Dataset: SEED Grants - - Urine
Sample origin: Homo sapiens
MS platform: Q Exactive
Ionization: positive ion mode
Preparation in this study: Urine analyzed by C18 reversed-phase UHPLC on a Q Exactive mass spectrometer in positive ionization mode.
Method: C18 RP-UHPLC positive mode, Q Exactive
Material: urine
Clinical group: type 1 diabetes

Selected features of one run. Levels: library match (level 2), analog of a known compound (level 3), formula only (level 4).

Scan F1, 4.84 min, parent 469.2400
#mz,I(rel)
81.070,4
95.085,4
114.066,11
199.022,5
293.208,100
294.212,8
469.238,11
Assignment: Likely formula C22H38O9 ([M+Na]+, ion C22H38NaO9+). Confidence 0.93.
Peak formulas, by exact mass: 469.238 precursor; 293.208 C16H30NaO3+; 199.022 C6H8NaO6+

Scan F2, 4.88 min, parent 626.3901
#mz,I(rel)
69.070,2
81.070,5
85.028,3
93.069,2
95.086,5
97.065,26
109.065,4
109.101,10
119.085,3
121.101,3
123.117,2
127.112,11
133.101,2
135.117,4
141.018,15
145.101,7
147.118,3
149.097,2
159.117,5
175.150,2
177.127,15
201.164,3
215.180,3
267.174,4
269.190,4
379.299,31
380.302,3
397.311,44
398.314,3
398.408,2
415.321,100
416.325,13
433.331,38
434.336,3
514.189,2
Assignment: Likely formula C33H52O10 ([M+NH4]+, ion C33H56NO10+). Confidence 0.91.
Peak formulas, by exact mass: 433.331 C27H45O4+; 415.321 C27H43O3+; 397.311 C27H41O2+; 177.127 C12H17O+; 159.117 C12H15+; 145.101 C11H13+; 141.018 C6H5O4+; 127.112 C8H15O+; 109.101 C8H13+; 97.065 C6H9O+; 95.086 C7H11+; 81.070 C6H9+

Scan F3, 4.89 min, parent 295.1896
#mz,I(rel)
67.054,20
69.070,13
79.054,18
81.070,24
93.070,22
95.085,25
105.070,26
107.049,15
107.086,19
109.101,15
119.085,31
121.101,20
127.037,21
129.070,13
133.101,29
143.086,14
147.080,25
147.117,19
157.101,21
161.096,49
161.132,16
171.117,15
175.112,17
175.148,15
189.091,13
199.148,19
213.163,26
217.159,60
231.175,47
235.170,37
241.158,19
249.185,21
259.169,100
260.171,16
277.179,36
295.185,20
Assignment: The ion is C17H27O4+. Confidence 0.96.
Peak formulas, by exact mass: 277.179 C17H25O3+; 259.169 C17H23O2+; 249.185 C16H25O2+; 241.158 C17H21O+; 235.170 C15H23O2+; 231.175 C16H23O+; 217.159 C15H21O+; 213.163 C16H21+; 199.148 C15H19+; 175.148 C13H19+; 175.112 C12H15O+; 161.132 C12H17+; 161.096 C11H13O+; 157.101 C12H13+; 147.117 C11H15+; 147.080 C10H11O+; 143.086 C11H11+; 133.101 C10H13+; 129.070 C10H9+; 121.101 C9H13+; 119.085 C9H11+; 109.101 C8H13+; 107.086 C8H11+; 107.049 C7H7O+; 105.070 C8H9+; 95.085 C7H11+; 93.070 C7H9+; 81.070 C6H9+; 79.054 C6H7+; 69.070 C5H9+; 67.054 C5H7+

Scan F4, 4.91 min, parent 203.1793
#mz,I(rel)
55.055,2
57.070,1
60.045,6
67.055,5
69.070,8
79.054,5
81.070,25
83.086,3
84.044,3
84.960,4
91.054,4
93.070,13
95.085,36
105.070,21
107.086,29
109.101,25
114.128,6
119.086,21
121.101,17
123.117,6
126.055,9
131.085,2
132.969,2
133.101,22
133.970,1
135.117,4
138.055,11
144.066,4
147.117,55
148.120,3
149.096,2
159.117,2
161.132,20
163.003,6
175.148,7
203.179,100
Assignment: The ion is C15H23+. Confidence 1.00.
Peak formulas, by exact mass: 203.179 precursor; 175.148 C13H19+; 161.132 C12H17+; 147.117 C11H15+; 135.117 C10H15+; 133.101 C10H13+; 131.085 C10H11+; 123.117 C9H15+; 121.101 C9H13+; 119.086 C9H11+; 109.101 C8H13+; 107.086 C8H11+; 105.070 C8H9+; 95.085 C7H11+; 93.070 C7H9+; 91.054 C7H7+; 83.086 C6H11+; 81.070 C6H9+; 79.054 C6H7+; 69.070 C5H9+; 67.055 C5H7+

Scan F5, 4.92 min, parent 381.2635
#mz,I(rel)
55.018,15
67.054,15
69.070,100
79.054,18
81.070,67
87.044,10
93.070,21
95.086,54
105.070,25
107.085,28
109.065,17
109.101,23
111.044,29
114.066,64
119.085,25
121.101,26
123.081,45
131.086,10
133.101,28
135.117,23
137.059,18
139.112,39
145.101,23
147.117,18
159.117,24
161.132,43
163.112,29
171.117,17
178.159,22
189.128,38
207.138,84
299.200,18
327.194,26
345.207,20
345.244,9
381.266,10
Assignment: The ion is C22H37O5+. Confidence 1.00.
Peak formulas, by exact mass: 381.266 precursor; 345.244 C22H33O3+; 299.200 C20H27O2+; 207.138 C13H19O2+; 189.128 C13H17O+; 171.117 C13H15+; 163.112 C11H15O+; 161.132 C12H17+; 159.117 C12H15+; 147.117 C11H15+; 145.101 C11H13+; 139.112 C9H15O+; 137.059 C8H9O2+; 135.117 C10H15+; 133.101 C10H13+; 131.086 C10H11+; 123.081 C8H11O+; 121.101 C9H13+; 119.085 C9H11+; 111.044 C6H7O2+; 109.101 C8H13+; 109.065 C7H9O+; 107.085 C8H11+; 105.070 C8H9+; 95.086 C7H11+; 93.070 C7H9+; 87.044 C4H7O2+; 81.070 C6H9+; 79.054 C6H7+; 69.070 C5H9+; 67.054 C5H7+; 55.018 C3H3O+

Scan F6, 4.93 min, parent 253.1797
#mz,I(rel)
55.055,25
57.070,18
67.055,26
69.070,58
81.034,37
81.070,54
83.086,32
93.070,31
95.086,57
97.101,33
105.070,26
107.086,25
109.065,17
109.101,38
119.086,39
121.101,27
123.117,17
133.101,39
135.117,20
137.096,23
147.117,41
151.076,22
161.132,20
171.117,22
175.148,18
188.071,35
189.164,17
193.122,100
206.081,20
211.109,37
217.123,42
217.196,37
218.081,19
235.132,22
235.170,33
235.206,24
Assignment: The ion is C15H25O3+. Confidence 1.00.
Peak formulas, by exact mass: 235.170 C15H23O2+; 193.122 C12H17O2+; 189.164 C14H21+; 175.148 C13H19+; 171.117 C13H15+; 161.132 C12H17+; 151.076 C9H11O2+; 147.117 C11H15+; 137.096 C9H13O+; 135.117 C10H15+; 133.101 C10H13+; 123.117 C9H15+; 121.101 C9H13+; 119.086 C9H11+; 109.101 C8H13+; 109.065 C7H9O+; 107.086 C8H11+; 105.070 C8H9+; 97.101 C7H13+; 95.086 C7H11+; 93.070 C7H9+; 83.086 C6H11+; 81.070 C6H9+; 81.034 C5H5O+; 69.070 C5H9+; 67.055 C5H7+; 57.070 C4H9+; 55.055 C4H7+

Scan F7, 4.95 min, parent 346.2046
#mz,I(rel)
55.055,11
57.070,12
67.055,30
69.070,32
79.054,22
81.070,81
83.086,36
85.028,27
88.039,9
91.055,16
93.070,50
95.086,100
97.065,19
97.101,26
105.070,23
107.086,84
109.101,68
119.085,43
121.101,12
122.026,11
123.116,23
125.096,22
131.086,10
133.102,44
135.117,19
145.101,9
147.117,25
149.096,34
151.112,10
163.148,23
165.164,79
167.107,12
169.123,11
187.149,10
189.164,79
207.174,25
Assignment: The ion is C17H32NO4S+. Confidence 0.97.
Peak formulas, by exact mass: 207.174 C14H23O+; 189.164 C14H21+; 187.149 C14H19+; 169.123 C10H17O2+; 167.107 C10H15O2+; 165.164 C12H21+; 163.148 C12H19+; 151.112 C10H15O+; 149.096 C10H13O+; 147.117 C11H15+; 145.101 C11H13+; 135.117 C10H15+; 133.102 C10H13+; 131.086 C10H11+; 125.096 C8H13O+; 123.116 C9H15+; 122.026 C3H8NO2S+; 121.101 C9H13+; 119.085 C9H11+; 109.101 C8H13+; 107.086 C8H11+; 105.070 C8H9+; 97.101 C7H13+; 97.065 C6H9O+; 95.086 C7H11+; 93.070 C7H9+; 91.055 C7H7+; 88.039 C3H6NO2+; 85.028 C4H5O2+; 83.086 C6H11+; 81.070 C6H9+; 79.054 C6H7+; 69.070 C5H9+; 67.055 C5H7+; 57.070 C4H9+; 55.055 C4H7+

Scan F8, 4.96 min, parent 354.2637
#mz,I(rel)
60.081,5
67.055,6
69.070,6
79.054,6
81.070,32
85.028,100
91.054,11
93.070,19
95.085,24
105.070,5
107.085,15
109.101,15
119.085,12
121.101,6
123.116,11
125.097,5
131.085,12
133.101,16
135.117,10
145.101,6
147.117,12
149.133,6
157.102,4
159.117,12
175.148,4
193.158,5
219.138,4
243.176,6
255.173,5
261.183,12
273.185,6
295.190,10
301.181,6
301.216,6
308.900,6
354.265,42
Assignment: acylcarnitine; CAR 13:2; C20H35NO4; [M+H]+.
Peak formulas, by exact mass: 354.265 precursor; 301.216 C20H29O2+; 295.190 C17H27O4+; 273.185 C18H25O2+; 193.158 C13H21O+; 175.148 C13H19+; 159.117 C12H15+; 157.102 C12H13+; 149.133 C11H17+; 147.117 C11H15+; 145.101 C11H13+; 135.117 C10H15+; 133.101 C10H13+; 131.085 C10H11+; 125.097 C8H13O+; 123.116 C9H15+; 121.101 C9H13+; 119.085 C9H11+; 109.101 C8H13+; 107.085 C8H11+; 105.070 C8H9+; 95.085 C7H11+; 93.070 C7H9+; 91.054 C7H7+; 85.028 C4H5O2+; 81.070 C6H9+; 79.054 C6H7+; 69.070 C5H9+; 67.055 C5H7+; 60.081 C3H10N+

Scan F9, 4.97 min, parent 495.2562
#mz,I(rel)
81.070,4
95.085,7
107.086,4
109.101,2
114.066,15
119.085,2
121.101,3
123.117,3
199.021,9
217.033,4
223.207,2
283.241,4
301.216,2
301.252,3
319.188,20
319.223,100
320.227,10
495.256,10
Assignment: Likely formula C24H40O9 ([M+Na]+, ion C24H40NaO9+). Confidence 0.95.
Peak formulas, by exact mass: 495.256 precursor; 319.223 C18H32NaO3+; 319.188 C17H28NaO4+; 199.021 C6H8NaO6+; 95.085 C7H11+

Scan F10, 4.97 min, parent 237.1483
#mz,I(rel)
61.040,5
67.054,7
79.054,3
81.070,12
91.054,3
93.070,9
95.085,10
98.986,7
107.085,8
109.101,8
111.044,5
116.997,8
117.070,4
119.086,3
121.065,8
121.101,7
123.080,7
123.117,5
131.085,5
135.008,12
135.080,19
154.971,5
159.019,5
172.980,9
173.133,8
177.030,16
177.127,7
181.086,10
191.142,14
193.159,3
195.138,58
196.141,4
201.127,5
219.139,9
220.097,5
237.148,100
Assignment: The ion is C14H21O3+. Confidence 0.99.
Peak formulas, by exact mass: 237.148 precursor; 219.139 C14H19O2+; 201.127 C14H17O+; 195.138 C12H19O2+; 193.159 C13H21O+; 191.142 C13H19O+; 181.086 C10H13O3+; 177.127 C12H17O+; 173.133 C13H17+; 135.080 C9H11O+; 131.085 C10H11+; 123.117 C9H15+; 123.080 C8H11O+; 121.101 C9H13+; 121.065 C8H9O+; 119.086 C9H11+; 117.070 C9H9+; 111.044 C6H7O2+; 109.101 C8H13+; 107.085 C8H11+; 95.085 C7H11+; 93.070 C7H9+; 91.054 C7H7+; 81.070 C6H9+; 79.054 C6H7+; 67.054 C5H7+

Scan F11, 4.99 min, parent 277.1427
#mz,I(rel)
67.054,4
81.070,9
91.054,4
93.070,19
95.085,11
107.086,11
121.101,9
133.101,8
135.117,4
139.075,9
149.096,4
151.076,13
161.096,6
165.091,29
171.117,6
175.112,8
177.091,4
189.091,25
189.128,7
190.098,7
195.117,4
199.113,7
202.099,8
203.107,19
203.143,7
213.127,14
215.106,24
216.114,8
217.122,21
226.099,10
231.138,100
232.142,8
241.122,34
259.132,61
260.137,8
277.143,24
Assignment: Likely formula C16H20O4 ([M+H]+, ion C16H21O4+). Confidence 0.84.
Possible structures (probability): 21% CC1=C(C)C(=O)C(CCC2(C)CCC(=O)O2)=C(C)C1=O as [M+H]+; 16% CC(=CCC1=C(C)C(=O)C(C)=C(C)C1=O)CCC(=O)O as [M+H]+; 7% Tocopheronic acid, CC1=C(C)C(=O)C(CCC(C)(O)CCC(=O)O)=C(C)C1=O as [M+H-H2O]+; 56% not listed
Peak formulas, by exact mass: 277.143 precursor; 259.132 C16H19O3+; 241.122 C16H17O2+; 231.138 C15H19O2+; 217.122 C14H17O2+; 215.106 C14H15O2+; 213.127 C15H17O+; 203.143 C14H19O+; 203.107 C13H15O2+; 199.113 C14H15O+; 189.128 C13H17O+; 189.091 C12H13O2+; 177.091 C11H13O2+; 175.112 C12H15O+; 171.117 C13H15+; 165.091 C10H13O2+; 161.096 C11H13O+; 151.076 C9H11O2+; 149.096 C10H13O+; 139.075 C8H11O2+; 135.117 C10H15+; 133.101 C10H13+; 121.101 C9H13+; 107.086 C8H11+; 95.085 C7H11+; 93.070 C7H9+; 81.070 C6H9+

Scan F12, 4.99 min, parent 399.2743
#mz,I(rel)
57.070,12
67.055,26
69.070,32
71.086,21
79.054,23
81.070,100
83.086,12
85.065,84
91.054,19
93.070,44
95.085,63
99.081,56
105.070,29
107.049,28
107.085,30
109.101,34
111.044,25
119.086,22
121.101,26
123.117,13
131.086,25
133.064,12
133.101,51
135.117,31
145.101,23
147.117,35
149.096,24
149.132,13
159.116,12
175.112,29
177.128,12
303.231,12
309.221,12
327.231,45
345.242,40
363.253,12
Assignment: Likely formula C22H38O6 ([M+H]+, ion C22H39O6+). Confidence 0.85.
Peak formulas, by exact mass: 363.253 C22H35O4+; 345.242 C22H33O3+; 327.231 C22H31O2+; 309.221 C22H29O+; 303.231 C20H31O2+; 177.128 C12H17O+; 175.112 C12H15O+; 159.116 C12H15+; 149.132 C11H17+; 149.096 C10H13O+; 147.117 C11H15+; 145.101 C11H13+; 135.117 C10H15+; 133.101 C10H13+; 133.064 C9H9O+; 131.086 C10H11+; 123.117 C9H15+; 121.101 C9H13+; 119.086 C9H11+; 111.044 C6H7O2+; 109.101 C8H13+; 107.085 C8H11+; 107.049 C7H7O+; 105.070 C8H9+; 99.081 C6H11O+; 95.085 C7H11+; 93.070 C7H9+; 91.054 C7H7+; 85.065 C5H9O+; 83.086 C6H11+; 81.070 C6H9+; 79.054 C6H7+; 71.086 C5H11+; 69.070 C5H9+; 67.055 C5H7+; 57.070 C4H9+

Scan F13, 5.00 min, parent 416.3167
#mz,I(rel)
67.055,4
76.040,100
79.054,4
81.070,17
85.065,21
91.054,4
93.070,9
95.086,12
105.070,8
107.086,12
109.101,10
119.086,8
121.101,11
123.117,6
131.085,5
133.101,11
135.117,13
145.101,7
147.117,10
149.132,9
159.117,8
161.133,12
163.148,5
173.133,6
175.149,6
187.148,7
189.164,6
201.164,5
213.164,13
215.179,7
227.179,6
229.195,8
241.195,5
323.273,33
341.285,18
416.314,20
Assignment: The ion is C26H42NO3+. Confidence 1.00.
Peak formulas, by exact mass: 416.314 precursor; 341.285 C24H37O+; 323.273 C24H35+; 241.195 C18H25+; 229.195 C17H25+; 227.179 C17H23+; 215.179 C16H23+; 213.164 C16H21+; 201.164 C15H21+; 189.164 C14H21+; 187.148 C14H19+; 175.149 C13H19+; 173.133 C13H17+; 163.148 C12H19+; 161.133 C12H17+; 159.117 C12H15+; 149.132 C11H17+; 147.117 C11H15+; 145.101 C11H13+; 135.117 C10H15+; 133.101 C10H13+; 131.085 C10H11+; 123.117 C9H15+; 121.101 C9H13+; 119.086 C9H11+; 109.101 C8H13+; 107.086 C8H11+; 105.070 C8H9+; 95.086 C7H11+; 93.070 C7H9+; 91.054 C7H7+; 85.065 C5H9O+; 81.070 C6H9+; 79.054 C6H7+; 76.040 C2H6NO2+

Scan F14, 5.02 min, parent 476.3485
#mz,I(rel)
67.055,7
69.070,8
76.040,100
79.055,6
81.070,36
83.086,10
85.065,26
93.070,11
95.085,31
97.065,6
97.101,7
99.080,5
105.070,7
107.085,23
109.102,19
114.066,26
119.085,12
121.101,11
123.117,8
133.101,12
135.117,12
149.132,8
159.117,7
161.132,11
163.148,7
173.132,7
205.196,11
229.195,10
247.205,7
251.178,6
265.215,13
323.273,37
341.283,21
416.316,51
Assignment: Likely formula C27H45N3O4 ([M+H]+, ion C27H46N3O4+). Likely class: Steroids and steroid derivatives. Confidence 0.92.
Possible structures for C27H45N3O4 [M+H]+ (probability): 15% CC(CCC(=O)NCC(=O)O)C1CCC2C3CCC4CC(NC(N)=O)CCC4(C)C3CCC12C (in silico); 85% not listed
Peak formulas, by exact mass: 416.316 C26H42NO3+; 341.283 C24H37O+; 323.273 C24H35+; 247.205 C17H27O+; 229.195 C17H25+; 205.196 C15H25+; 173.132 C13H17+; 163.148 C12H19+; 161.132 C12H17+; 159.117 C12H15+; 149.132 C11H17+; 135.117 C10H15+; 133.101 C10H13+; 123.117 C9H15+; 121.101 C9H13+; 119.085 C9H11+; 114.066 C4H8N3O+; 109.102 C8H13+; 107.085 C8H11+; 105.070 C8H9+; 99.080 C6H11O+; 97.101 C7H13+; 97.065 C6H9O+; 95.085 C7H11+; 93.070 C7H9+; 85.065 C5H9O+; 83.086 C6H11+; 81.070 C6H9+; 79.055 C6H7+; 76.040 C2H6NO2+; 69.070 C5H9+; 67.055 C5H7+

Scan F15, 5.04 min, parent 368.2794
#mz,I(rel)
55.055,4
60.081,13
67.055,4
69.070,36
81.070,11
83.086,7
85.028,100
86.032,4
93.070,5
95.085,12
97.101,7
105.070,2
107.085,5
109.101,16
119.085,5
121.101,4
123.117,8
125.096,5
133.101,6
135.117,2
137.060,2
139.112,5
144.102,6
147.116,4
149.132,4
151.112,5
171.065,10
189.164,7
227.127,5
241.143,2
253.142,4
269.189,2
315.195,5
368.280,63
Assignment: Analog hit: CAR 18:2 | [M+H]+ | delta -56.0626 | -C4H8. Ion C21H38NO4+, neutral C21H37NO4. The formula is firmer than the structure.
Peak formulas, by exact mass: 368.280 precursor; 189.164 C14H21+; 147.116 C11H15+; 144.102 C7H14NO2+; 123.117 C9H15+; 121.101 C9H13+; 109.101 C8H13+; 105.070 C8H9+; 97.101 C7H13+; 95.085 C7H11+; 85.028 C4H5O2+; 83.086 C6H11+; 81.070 C6H9+; 69.070 C5H9+; 67.055 C5H7+; 60.081 C3H10N+; 55.055 C4H7+

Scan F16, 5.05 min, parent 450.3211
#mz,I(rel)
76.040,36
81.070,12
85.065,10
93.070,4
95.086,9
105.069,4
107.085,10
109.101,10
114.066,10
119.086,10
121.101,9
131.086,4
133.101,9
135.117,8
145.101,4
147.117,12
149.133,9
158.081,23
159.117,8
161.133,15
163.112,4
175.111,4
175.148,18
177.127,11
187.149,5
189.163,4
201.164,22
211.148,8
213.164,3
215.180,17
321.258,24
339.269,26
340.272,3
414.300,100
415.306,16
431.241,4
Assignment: [M+H]+, C26H43NO5, C12CC(O)CCC1(C)C1CCC3(C)C(C(C)CCC(=O)NCC(=O)O)CCC3C1C(O)C2, Glycoursodeoxycholic acid [level 2] Ambiguous: glycodeoxycholic acid (CC(CCC(=O)NCC(=O)O)C1CCC2C3CCC4CC(O)CCC4(C)C3CC(O)C12C) fits too.
Peak formulas, by exact mass: 414.300 C26H40NO3+; 339.269 C24H35O+; 321.258 C24H33+; 215.180 C16H23+; 213.164 C16H21+; 211.148 C16H19+; 201.164 C15H21+; 189.163 C14H21+; 187.149 C14H19+; 177.127 C12H17O+; 175.148 C13H19+; 163.112 C11H15O+; 161.133 C12H17+; 159.117 C12H15+; 158.081 C7H12NO3+; 149.133 C11H17+; 147.117 C11H15+; 145.101 C11H13+; 135.117 C10H15+; 133.101 C10H13+; 121.101 C9H13+; 119.086 C9H11+; 109.101 C8H13+; 107.085 C8H11+; 105.069 C8H9+; 95.086 C7H11+; 93.070 C7H9+; 85.065 C5H9O+; 81.070 C6H9+; 76.040 C2H6NO2+

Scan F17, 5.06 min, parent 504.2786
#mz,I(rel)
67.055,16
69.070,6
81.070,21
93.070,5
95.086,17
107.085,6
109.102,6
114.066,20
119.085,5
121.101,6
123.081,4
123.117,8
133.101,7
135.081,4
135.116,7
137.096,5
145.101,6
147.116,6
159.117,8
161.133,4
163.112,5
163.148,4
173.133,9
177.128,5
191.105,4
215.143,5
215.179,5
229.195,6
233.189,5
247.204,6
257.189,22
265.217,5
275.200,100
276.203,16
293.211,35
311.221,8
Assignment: Likely formula C24H38O10 ([M+NH4]+, ion C24H42NO10+). Confidence 0.92.
Peak formulas, by exact mass: 311.221 C18H31O4+; 293.211 C18H29O3+; 275.200 C18H27O2+; 265.217 C17H29O2+; 257.189 C18H25O+; 247.204 C17H27O+; 229.195 C17H25+; 215.179 C16H23+; 215.143 C15H19O+; 177.128 C12H17O+; 173.133 C13H17+; 163.148 C12H19+; 163.112 C11H15O+; 161.133 C12H17+; 159.117 C12H15+; 147.116 C11H15+; 145.101 C11H13+; 137.096 C9H13O+; 135.116 C10H15+; 133.101 C10H13+; 123.117 C9H15+; 123.081 C8H11O+; 121.101 C9H13+; 119.085 C9H11+; 109.102 C8H13+; 107.085 C8H11+; 95.086 C7H11+; 93.070 C7H9+; 81.070 C6H9+; 69.070 C5H9+; 67.055 C5H7+

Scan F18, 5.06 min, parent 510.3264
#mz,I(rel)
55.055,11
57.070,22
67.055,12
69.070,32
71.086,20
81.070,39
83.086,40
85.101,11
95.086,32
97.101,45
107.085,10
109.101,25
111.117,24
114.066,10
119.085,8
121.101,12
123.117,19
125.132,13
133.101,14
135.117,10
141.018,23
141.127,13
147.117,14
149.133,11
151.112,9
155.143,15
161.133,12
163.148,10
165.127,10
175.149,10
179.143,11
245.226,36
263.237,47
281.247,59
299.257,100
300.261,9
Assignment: Likely formula C24H44O10 ([M+NH4]+, ion C24H48NO10+). Confidence 0.93.
Peak formulas, by exact mass: 299.257 C18H35O3+; 281.247 C18H33O2+; 263.237 C18H31O+; 245.226 C18H29+; 179.143 C12H19O+; 175.149 C13H19+; 165.127 C11H17O+; 163.148 C12H19+; 161.133 C12H17+; 155.143 C10H19O+; 151.112 C10H15O+; 149.133 C11H17+; 147.117 C11H15+; 141.127 C9H17O+; 141.018 C6H5O4+; 135.117 C10H15+; 133.101 C10H13+; 125.132 C9H17+; 123.117 C9H15+; 121.101 C9H13+; 119.085 C9H11+; 111.117 C8H15+; 109.101 C8H13+; 107.085 C8H11+; 97.101 C7H13+; 95.086 C7H11+; 85.101 C6H13+; 83.086 C6H11+; 81.070 C6H9+; 71.086 C5H11+; 69.070 C5H9+; 67.055 C5H7+; 57.070 C4H9+; 55.055 C4H7+
